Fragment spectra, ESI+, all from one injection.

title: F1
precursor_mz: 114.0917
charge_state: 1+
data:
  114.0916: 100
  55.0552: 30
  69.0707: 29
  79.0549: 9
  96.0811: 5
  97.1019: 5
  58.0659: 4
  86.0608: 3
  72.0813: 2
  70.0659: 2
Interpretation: Composition C6H12NO+; not identified further. Confidence 1.00. It comes off at 5.5 min.
Fragment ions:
55.0552: C4H7+ (loss of C2H5NO)
58.0659: C3H8N+ (loss of C3H4O)
69.0707: C5H9+ (loss of CH3NO)
70.0659: C4H8N+ (loss of C2H4O)
72.0813: C4H10N+ (loss of C2H2O)
79.0549: C6H7+ (loss of H2O + NH3)
86.0608: C4H8NO+ (loss of C2H4)
96.0811: C6H10N+ (loss of H2O)
114.0916: C6H12NO+ precursor

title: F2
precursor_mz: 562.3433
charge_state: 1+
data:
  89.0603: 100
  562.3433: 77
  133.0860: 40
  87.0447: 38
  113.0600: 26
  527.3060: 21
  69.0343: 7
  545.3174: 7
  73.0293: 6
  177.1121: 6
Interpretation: Likely formula C24H48O13 ([M+NH4]+, ion C24H52NO13+). Confidence 0.92. It comes off at 5.0 min.
Fragment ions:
69.0343: C4H5O+
73.0293: C3H5O2+
87.0447: C4H7O2+
89.0603: C4H9O2+
113.0600: C6H9O2+
133.0860: C6H13O3+
177.1121: C8H17O4+
527.3060: C24H47O12+ (loss of H2O + NH3)
545.3174: C24H49O13+ (loss of NH3)
562.3433: C24H52NO13+ precursor
Possible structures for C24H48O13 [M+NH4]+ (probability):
COC(=O)CCOCCOCCOCCOCCOCCOCCOCCOCCOCCOCCO (0.40)
O=C(O)CCCOCCOCCOCCOCCOCCOCCOCCOCCOCCOCCO (in silico) (0.04)
not listed (0.56)

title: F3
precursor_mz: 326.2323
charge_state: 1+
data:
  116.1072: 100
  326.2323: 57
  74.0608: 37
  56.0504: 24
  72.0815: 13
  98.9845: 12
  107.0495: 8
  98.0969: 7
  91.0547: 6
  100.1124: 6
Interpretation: [M+H]+, C18H31NO4, CC(C)NCC(O)COc1ccc(COCCOC(C)C)cc1, Bisoprolol [level 2]. It comes off at 5.1 min.
Fragment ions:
56.0504: C3H6N+
72.0815: C4H10N+ from *CNC(C)C
74.0608: C3H8NO+
91.0547: C7H7+ benzyl/tropylium
98.0969: C6H12N+
100.1124: C6H14N+
107.0495: C7H7O+ hydroxybenzyl
116.1072: C6H14NO+ from *CC(O)CNC(C)C
326.2323: C18H32NO4+ precursor

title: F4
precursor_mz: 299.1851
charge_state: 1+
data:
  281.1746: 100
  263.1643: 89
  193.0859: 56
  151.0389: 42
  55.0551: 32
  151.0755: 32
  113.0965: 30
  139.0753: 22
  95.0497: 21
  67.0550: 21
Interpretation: Likely formula C16H26O5 ([M+H]+, ion C16H27O5+). Confidence 0.97. It comes off at 5.7 min.
Fragment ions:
55.0551: C4H7+
67.0550: C5H7+
95.0497: C6H7O+
113.0965: C7H13O+ (loss of C9H14O4)
139.0753: C8H11O2+ (loss of C8H16O3)
151.0389: C8H7O3+ (loss of C8H20O2)
151.0755: C9H11O2+ (loss of C7H16O3)
263.1643: C16H23O3+ (loss of 2 H2O)
281.1746: C16H25O4+ (loss of H2O)

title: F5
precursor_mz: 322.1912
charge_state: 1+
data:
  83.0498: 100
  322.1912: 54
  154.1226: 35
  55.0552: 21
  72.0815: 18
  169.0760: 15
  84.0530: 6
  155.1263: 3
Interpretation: Best ion formula, uncertain: C20H24N3O+. Confidence 0.83. It comes off at 5.1 min.
Fragment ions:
55.0552: C4H7+
72.0815: C4H10N+
83.0498: C5H7O+
154.1226: C9H16NO+ (loss of C11H8N2)
169.0760: C11H9N2+ (loss of C9H15NO)
322.1912: C20H24N3O+ precursor

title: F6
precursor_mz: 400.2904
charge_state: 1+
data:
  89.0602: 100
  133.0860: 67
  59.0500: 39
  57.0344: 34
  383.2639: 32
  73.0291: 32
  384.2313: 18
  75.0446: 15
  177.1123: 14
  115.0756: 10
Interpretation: Likely formula C18H38O8 ([M+NH4]+, ion C18H42NO8+). Class: Organooxygen compounds. Confidence 0.93. It comes off at 5.7 min.
Fragment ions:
57.0344: C3H5O+
59.0500: C3H7O+
73.0291: C3H5O2+
75.0446: C3H7O2+
89.0602: C4H9O2+
115.0756: C6H11O2+
133.0860: C6H13O3+
177.1123: C8H17O4+
383.2639: C18H39O8+ (loss of NH3)

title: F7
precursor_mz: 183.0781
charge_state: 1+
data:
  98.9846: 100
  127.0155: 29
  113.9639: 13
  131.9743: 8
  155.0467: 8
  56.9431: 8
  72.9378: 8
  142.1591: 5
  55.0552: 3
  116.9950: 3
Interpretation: Best structure, with high confidence: Triethyl phosphate, CCOP(=O)(OCC)OCC (C6H15O4P, [M+H]+). Class: Organic phosphoric acids and derivatives. Confidence 0.96. It comes off at 5.4 min.
Fragment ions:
98.9846: H4O4P+ (loss of C6H12)
127.0155: C2H8O4P+ (loss of C4H8)
155.0467: C4H12O4P+ (loss of C2H4)
Possible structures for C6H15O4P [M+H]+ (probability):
Triethyl phosphate, CCOP(=O)(OCC)OCC (0.96)
not listed (0.04)

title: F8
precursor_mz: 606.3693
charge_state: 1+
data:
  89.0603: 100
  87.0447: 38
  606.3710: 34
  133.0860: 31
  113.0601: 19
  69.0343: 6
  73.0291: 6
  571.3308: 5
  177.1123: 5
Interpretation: Likely formula C26H52O14 ([M+NH4]+, ion C26H56NO14+). Confidence 0.97. It comes off at 5.3 min.
Fragment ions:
69.0343: C4H5O+
73.0291: C3H5O2+
87.0447: C4H7O2+
89.0603: C4H9O2+
113.0601: C6H9O2+
133.0860: C6H13O3+
177.1123: C8H17O4+
606.3710: C26H56NO14+ precursor
Possible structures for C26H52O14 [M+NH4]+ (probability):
COC(=O)CCOCCOCCOCCOCCOCCOCCOCCOCCOCCOCCOCCO (0.27)
OCCOCCOCCOCCOCCOCCOC=COCCOCCOCCOCCOCCOCCO (in silico) (0.04)
CC(=O)OCCOCCOCCOCCOCCOCCOCCOCCOCCOCCOCCOCCO (in silico) (0.03)
not listed (0.66)

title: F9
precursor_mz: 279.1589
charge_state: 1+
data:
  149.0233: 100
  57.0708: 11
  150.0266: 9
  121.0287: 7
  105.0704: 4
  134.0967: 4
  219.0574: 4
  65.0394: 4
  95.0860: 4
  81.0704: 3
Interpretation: Dibutyl phthalate, C16H22O4, [M+H]+, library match (level 2). SMILES CCCCOC(=O)c1ccccc1C(=O)OCCCC Ambiguous: Diisobutyl phthalate (CC(C)COC(=O)c1ccccc1C(=O)OCC(C)C) fits too. Class: Benzenoids / Benzene and substituted derivatives. It comes off at 5.8 min.
Fragment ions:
57.0708: C4H9+
81.0704: C6H9+ (loss of C10H14O4)
95.0860: C7H11+ (loss of C9H12O4)
105.0704: C8H9+ (loss of C8H14O4)
121.0287: C7H5O2+ (loss of C9H18O2)
149.0233: C8H5O3+ (loss of C8H18O)

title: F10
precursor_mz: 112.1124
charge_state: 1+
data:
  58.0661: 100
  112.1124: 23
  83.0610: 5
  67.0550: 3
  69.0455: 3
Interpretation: Composition C7H14N+; not identified further. Confidence 0.91. It comes off at 5.4 min.
Fragment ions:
58.0661: C3H8N+ (loss of C4H6)
112.1124: C7H14N+ precursor
Possible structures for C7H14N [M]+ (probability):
1,1-dimethyl-3,6-dihydro-2H-pyridin-1-ium, C[N+]1(C)CC=CCC1 (0.41)
C=CC1CC[N+]1(C)C (in silico) (0.03)
not listed (0.56)

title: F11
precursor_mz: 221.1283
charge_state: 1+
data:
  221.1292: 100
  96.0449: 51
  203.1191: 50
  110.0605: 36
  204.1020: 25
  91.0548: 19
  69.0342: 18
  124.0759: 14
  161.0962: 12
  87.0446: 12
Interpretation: Likely formula C12H16N2O2 ([M+H]+, ion C12H17N2O2+). Confidence 0.83. It comes off at 5.4 min.
Fragment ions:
69.0342: C4H5O+ (loss of C8H12N2O)
87.0446: C4H7O2+ (loss of C8H10N2)
91.0548: C7H7+ (loss of C5H10N2O2)
96.0449: C5H6NO+ (loss of C7H11NO)
110.0605: C6H8NO+ (loss of C6H9NO)
124.0759: C7H10NO+ (loss of C5H7NO)
161.0962: C11H13O+ (loss of CH4N2O)
203.1191: C12H15N2O+ (loss of H2O)
204.1020: C12H14NO2+ (loss of NH3)
221.1292: C12H17N2O2+ precursor

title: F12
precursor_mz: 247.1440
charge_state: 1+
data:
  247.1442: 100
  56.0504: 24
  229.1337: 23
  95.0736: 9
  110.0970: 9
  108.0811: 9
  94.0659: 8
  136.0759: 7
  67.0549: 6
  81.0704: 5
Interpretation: Composition C14H19N2O2+; not identified further. Class: Azoles. Confidence 1.00. It comes off at 5.1 min.
Fragment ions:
56.0504: C3H6N+ (loss of C11H13NO2)
67.0549: C5H7+ (loss of C9H12N2O2)
81.0704: C6H9+ (loss of C8H10N2O2)
94.0659: C6H8N+ (loss of C8H11NO2)
108.0811: C7H10N+ (loss of C7H9NO2)
110.0970: C7H12N+ (loss of C7H7NO2)
136.0759: C8H10NO+ (loss of C6H9NO)
229.1337: C14H17N2O+ (loss of H2O)
247.1442: C14H19N2O2+ precursor

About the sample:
Study organism: Water
Preparation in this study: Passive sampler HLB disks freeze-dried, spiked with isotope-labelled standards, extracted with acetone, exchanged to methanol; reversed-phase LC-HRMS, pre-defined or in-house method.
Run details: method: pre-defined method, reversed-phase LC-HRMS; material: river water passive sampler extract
Keywords: Network
MassIVE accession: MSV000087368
